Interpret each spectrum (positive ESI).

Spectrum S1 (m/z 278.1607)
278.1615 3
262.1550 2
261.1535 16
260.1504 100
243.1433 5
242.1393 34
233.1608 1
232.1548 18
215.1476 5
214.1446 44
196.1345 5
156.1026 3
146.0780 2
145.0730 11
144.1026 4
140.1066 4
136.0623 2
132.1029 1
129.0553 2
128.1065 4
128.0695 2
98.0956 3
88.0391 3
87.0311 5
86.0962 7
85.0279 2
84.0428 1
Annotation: Main product ions: 260.1504 C12H22NO5+, 242.1393 C12H20NO4+, 232.1548 C11H22NO4+, 214.1446 C11H20NO3+, 196.1345 C11H18NO2+, 86.0962 C5H12N+. Ion C12H24NO6+, likely [M+H]+ of C12H23NO6; structure open. tR 71 s.

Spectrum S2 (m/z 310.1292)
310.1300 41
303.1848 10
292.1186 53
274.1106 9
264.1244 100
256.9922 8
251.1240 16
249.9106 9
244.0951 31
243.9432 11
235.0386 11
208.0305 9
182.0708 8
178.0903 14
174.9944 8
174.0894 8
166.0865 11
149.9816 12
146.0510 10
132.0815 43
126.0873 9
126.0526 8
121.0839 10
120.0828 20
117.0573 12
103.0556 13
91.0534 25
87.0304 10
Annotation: Peaks explained: 292.1186 C15H18NO5+, 264.1244 C14H18NO4+. The ion is C15H20NO6+. tR 84 s.

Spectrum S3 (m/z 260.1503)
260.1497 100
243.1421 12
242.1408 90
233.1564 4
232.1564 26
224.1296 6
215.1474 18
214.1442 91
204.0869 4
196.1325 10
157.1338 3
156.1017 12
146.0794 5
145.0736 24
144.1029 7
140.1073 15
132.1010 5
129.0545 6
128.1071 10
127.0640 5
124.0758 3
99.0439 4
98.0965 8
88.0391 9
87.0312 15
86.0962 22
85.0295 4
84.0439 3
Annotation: Assigned ions: 214.1442 C11H20NO3+, 156.1017 C8H14NO2+, 140.1073 C8H14NO+, 128.1071 C7H14NO+, 88.0391 C3H6NO2+, 86.0962 C5H12N+. The ion is C12H22NO5+. Class: Carboxylic acids and derivatives. tR 82 s.

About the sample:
Organism or sample type: Homo sapiens
Mass spectrometer: maXis
Study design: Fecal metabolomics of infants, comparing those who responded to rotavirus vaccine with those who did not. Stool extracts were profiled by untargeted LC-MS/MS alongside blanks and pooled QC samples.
Sample: clinical group: rotavirus vaccine non-responder; treatment: antibiotic use: <1 week; extract: 90% ethanol; material: stool; cesarean delivery: No
Study: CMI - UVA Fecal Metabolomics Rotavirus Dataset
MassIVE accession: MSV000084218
